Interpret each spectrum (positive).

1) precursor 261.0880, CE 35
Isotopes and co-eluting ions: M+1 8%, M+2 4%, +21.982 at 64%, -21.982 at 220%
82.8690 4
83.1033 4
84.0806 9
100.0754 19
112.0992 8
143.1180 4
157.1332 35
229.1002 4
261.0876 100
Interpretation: 4-(2-Hydroxyethyl)-1-piperazineethanesulfonic acid, O=S(=O)(O)CCN1CCN(CCO)CC1; C8H18N2O4S, [M+Na]+. No standard was run. Class: Diazinanes. Confidence 0.95. Eluted at 669 s.
Fragment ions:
- m/z 84.0806 C5H10N+
- m/z 100.0754 C5H10NO+
- m/z 143.1180 C7H15N2O+
- m/z 157.1332 C8H17N2O+
- m/z 261.0876 C8H18N2NaO4S+ precursor
Ranked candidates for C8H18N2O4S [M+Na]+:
- 4-(2-Hydroxyethyl)-1-piperazineethanesulfonic acid, O=S(=O)(O)CCN1CCN(CCO)CC1, p=95%
- none of these, p=5%

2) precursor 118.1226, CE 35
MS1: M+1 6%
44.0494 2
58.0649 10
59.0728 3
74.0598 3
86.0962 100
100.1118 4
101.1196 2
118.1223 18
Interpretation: Composition C6H16NO+; not identified further. Confidence 1.00. Eluted at 667 s.
Fragment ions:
- m/z 58.0649 C3H8N+ (loss of C3H8O)
- m/z 86.0962 C5H12N+ (loss of CH4O)
- m/z 118.1223 C6H16NO+ precursor

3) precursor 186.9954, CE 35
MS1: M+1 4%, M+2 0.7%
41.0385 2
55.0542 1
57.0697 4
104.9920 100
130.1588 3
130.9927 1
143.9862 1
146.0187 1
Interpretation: No confident match or formula. Eluted at 672 s.

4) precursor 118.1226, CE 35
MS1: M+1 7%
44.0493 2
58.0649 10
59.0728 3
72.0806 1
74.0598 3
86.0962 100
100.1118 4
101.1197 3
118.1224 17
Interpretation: Composition C6H16NO+; not identified further. Confidence 1.00. Eluted at 672 s.
Fragment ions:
- m/z 58.0649 C3H8N+ (loss of C3H8O)
- m/z 86.0962 C5H12N+ (loss of CH4O)
- m/z 100.1118 C6H14N+ (loss of H2O)
- m/z 118.1224 C6H16NO+ precursor

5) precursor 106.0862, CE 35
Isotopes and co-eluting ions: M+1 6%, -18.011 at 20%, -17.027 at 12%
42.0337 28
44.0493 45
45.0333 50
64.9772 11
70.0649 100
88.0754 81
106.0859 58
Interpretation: Neutral formula C4H11NO2 ([M+H]+); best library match Diethanolamine, SMILES C(CO)NCCO. Belongs to Organic nitrogen compounds / Organonitrogen compounds. Eluted at 672 s.
Fragment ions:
- m/z 42.0337 C2H4N+ (loss of C2H8O2)
- m/z 44.0493 C2H6N+ (loss of C2H6O2)
- m/z 45.0333 C2H5O+ (loss of C2H7NO)
- m/z 70.0649 C4H8N+ (loss of 2 H2O)
- m/z 88.0754 C4H10NO+ (loss of H2O)
- m/z 106.0859 C4H12NO2+ precursor

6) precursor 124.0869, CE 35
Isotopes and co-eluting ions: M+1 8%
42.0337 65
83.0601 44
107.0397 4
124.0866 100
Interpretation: Composition C6H10N3+; not identified further. Confidence 0.98. Eluted at 671 s.
Fragment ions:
- m/z 42.0337 C2H4N+ (loss of C4H6N2)
- m/z 83.0601 C4H7N2+ (loss of C2H3N)
- m/z 124.0866 C6H10N3+ precursor

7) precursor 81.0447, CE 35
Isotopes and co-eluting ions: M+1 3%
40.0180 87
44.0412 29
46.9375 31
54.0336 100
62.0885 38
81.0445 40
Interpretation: Composition C4H5N2+; not identified further. Confidence 1.00. Eluted at 670 s.
Fragment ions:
- m/z 40.0180 C2H2N+ (loss of C2H3N)
- m/z 54.0336 C3H4N+ (loss of HCN)
- m/z 81.0445 C4H5N2+ precursor

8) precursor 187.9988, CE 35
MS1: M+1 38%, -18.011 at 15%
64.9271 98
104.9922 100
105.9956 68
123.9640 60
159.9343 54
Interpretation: Not annotated. Eluted at 673 s.

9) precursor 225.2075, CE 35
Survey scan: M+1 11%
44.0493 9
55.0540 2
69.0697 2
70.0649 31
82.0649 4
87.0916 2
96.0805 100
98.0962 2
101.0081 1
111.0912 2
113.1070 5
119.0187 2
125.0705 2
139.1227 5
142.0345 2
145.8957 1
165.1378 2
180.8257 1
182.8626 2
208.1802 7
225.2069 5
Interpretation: Likely formula C12H24N4 ([M+H]+, ion C12H25N4+). Confidence 0.91. Eluted at 674 s.
Fragment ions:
- m/z 44.0493 C2H6N+
- m/z 70.0649 C4H8N+
- m/z 96.0805 C6H10N+
- m/z 113.1070 C6H13N2+
- m/z 139.1227 C8H15N2+ (loss of C4H10N2)
- m/z 208.1802 C12H22N3+ (loss of NH3)
- m/z 225.2069 C12H25N4+ precursor
Ranked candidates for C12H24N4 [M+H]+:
- CC1CC2NC(C)NC3NC(C)CC(N1)C23, p=19%
- 5,12-dimethyl-1,4,8,11-tetrazacyclotetradeca-4,11-diene, CC1=NCCNCCC(C)=NCCNCC1, p=8%
- CC1CC2NC(C)CC3NC(C)CC(N1)N32, p=7%
- none of these, p=66%

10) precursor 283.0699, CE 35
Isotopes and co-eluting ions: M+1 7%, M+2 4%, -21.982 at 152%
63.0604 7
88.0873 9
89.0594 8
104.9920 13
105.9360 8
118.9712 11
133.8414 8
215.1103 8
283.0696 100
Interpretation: No annotation. Eluted at 672 s.

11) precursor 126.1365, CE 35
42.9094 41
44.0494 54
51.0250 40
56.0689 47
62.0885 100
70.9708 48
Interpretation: Not annotated. Eluted at 671 s.

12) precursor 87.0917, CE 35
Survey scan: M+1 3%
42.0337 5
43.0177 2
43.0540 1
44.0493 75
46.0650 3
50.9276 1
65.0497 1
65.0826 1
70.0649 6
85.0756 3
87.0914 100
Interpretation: Composition C4H11N2+; not identified further. Class: Diazinanes. Confidence 1.00. Eluted at 675 s.
Fragment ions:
- m/z 42.0337 C2H4N+ (loss of C2H7N)
- m/z 44.0493 C2H6N+ (loss of C2H5N)
- m/z 70.0649 C4H8N+ (loss of NH3)
- m/z 87.0914 C4H11N2+ precursor

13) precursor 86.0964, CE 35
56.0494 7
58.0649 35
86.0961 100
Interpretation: Composition C5H12N+; not identified further. Confidence 0.99. Eluted at 672 s.
Fragment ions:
- m/z 56.0494 C3H6N+ (loss of C2H6)
- m/z 58.0649 C3H8N+ (loss of C2H4)
- m/z 86.0961 C5H12N+ precursor
Ranked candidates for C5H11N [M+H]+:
- Piperidine, C1CCNCC1, p=6%
- 1-ethyl-2-methylaziridine, CCN1CC1C, p=4%
- 1-propylaziridine, CCCN1CC1, p=3%
- 1-ethylazetidine, CCN1CCC1, p=3%
- none of these, p=84%

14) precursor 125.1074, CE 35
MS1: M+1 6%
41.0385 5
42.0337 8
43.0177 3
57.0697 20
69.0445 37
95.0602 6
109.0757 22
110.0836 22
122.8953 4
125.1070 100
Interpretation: Composition C7H13N2+; not identified further. Class: Azoles. Confidence 1.00. Eluted at 669 s.
Fragment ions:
- m/z 41.0385 C3H5+ (loss of C4H8N2)
- m/z 42.0337 C2H4N+ (loss of C5H9N)
- m/z 57.0697 C4H9+ (loss of C3H4N2)
- m/z 69.0445 C3H5N2+ (loss of C4H8)
- m/z 95.0602 C5H7N2+ (loss of C2H6)
- m/z 109.0757 C6H9N2+ (loss of CH4)
- m/z 125.1070 C7H13N2+ precursor

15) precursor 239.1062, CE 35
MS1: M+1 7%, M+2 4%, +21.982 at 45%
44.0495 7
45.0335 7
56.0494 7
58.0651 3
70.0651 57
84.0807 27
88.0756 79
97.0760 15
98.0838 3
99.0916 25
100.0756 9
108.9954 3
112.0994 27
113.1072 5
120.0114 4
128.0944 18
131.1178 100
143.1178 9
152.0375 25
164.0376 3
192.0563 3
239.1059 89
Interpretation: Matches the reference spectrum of 4-(2-Hydroxyethyl)-1-piperazineethanesulfonic acid. Formula C8H18N2O4S, ion [M+H]+, structure O=S(=O)(O)CCN1CCN(CCO)CC1. (Organoheterocyclic compounds / Diazinanes). Eluted at 673 s.
Fragment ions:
- m/z 44.0495 C2H6N+
- m/z 45.0335 C2H5O+
- m/z 58.0651 C3H8N+
- m/z 70.0651 C4H8N+
- m/z 84.0807 C5H10N+
- m/z 88.0756 C4H10NO+
- m/z 97.0760 C5H9N2+
- m/z 99.0916 C5H11N2+
- m/z 100.0756 C5H10NO+
- m/z 131.1178 C6H15N2O+
- m/z 143.1178 C7H15N2O+ (loss of CH4O3S)
- m/z 152.0375 C4H10NO3S+ (loss of C4H9NO)
- m/z 164.0376 C5H10NO3S+ (loss of C3H9NO)
- m/z 239.1059 C8H19N2O4S+ precursor

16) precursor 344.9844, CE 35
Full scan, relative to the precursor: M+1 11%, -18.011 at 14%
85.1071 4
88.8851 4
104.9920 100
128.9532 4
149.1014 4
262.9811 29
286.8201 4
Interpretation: Unassigned. Eluted at 670 s.

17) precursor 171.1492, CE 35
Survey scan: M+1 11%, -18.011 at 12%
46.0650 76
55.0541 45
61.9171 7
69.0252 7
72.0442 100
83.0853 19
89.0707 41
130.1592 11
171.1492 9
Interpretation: 3-Cyclohexyl-1,1-dimethylurea, CN(C)C(=O)NC1CCCCC1 or a close isomer (C9H18N2O, [M+H]+). Class: Organic carbonic acids and derivatives. Confidence 0.96. Eluted at 672 s.
Fragment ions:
- m/z 46.0650 C2H8N+
- m/z 55.0541 C4H7+
- m/z 72.0442 C3H6NO+ (loss of C6H13N)
- m/z 83.0853 C6H11+ (loss of C3H8N2O)
- m/z 89.0707 C3H9N2O+ (loss of C6H10)
- m/z 171.1492 C9H19N2O+ precursor
Ranked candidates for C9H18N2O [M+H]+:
- 3-Cyclohexyl-1,1-dimethylurea, CN(C)C(=O)NC1CCCCC1, p=46%
- none of these, p=54%

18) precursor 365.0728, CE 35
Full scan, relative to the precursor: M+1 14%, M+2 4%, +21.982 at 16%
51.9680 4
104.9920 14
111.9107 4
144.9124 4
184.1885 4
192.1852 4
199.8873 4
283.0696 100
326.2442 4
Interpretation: Unassigned. Eluted at 671 s.

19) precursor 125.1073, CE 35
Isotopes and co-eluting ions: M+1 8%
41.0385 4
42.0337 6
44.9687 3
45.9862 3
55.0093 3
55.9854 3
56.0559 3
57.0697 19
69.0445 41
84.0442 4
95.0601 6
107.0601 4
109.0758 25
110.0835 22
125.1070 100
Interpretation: Composition C7H13N2+; not identified further. Class: Azoles. Confidence 1.00. Eluted at 674 s.
Fragment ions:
- m/z 41.0385 C3H5+ (loss of C4H8N2)
- m/z 42.0337 C2H4N+ (loss of C5H9N)
- m/z 57.0697 C4H9+ (loss of C3H4N2)
- m/z 69.0445 C3H5N2+ (loss of C4H8)
- m/z 95.0601 C5H7N2+ (loss of C2H6)
- m/z 109.0758 C6H9N2+ (loss of CH4)
- m/z 125.1070 C7H13N2+ precursor

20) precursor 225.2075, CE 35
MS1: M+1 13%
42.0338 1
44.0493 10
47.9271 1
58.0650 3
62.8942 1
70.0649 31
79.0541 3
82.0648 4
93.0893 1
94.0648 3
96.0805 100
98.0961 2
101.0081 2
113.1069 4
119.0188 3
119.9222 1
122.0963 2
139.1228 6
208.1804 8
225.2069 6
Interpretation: Likely formula C12H24N4 ([M+H]+, ion C12H25N4+). Confidence 0.91. Eluted at 669 s.
Fragment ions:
- m/z 44.0493 C2H6N+
- m/z 70.0649 C4H8N+
- m/z 82.0648 C5H8N+
- m/z 96.0805 C6H10N+
- m/z 139.1228 C8H15N2+ (loss of C4H10N2)
- m/z 208.1804 C12H22N3+ (loss of NH3)
- m/z 225.2069 C12H25N4+ precursor
Ranked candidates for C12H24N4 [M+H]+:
- CC1CC2NC(C)NC3NC(C)CC(N1)C23, p=19%
- 5,12-dimethyl-1,4,8,11-tetrazacyclotetradeca-4,11-diene, CC1=NCCNCCC(C)=NCCNCC1, p=8%
- CC1CC2NC(C)CC3NC(C)CC(N1)N32, p=7%
- none of these, p=66%

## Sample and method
Organism or sample type: Homo sapiens
MS platform: Thermo Orbitrap Fusion Lumos Tribrid
Study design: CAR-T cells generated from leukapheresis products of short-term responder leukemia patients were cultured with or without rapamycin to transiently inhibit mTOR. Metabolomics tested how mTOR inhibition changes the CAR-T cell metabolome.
Method: HILIC positive mode
Material: CAR-T cells
Treatment: untreated control
Health: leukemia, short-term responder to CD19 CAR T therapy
Sample metadata: outcome: Short term responders
Project: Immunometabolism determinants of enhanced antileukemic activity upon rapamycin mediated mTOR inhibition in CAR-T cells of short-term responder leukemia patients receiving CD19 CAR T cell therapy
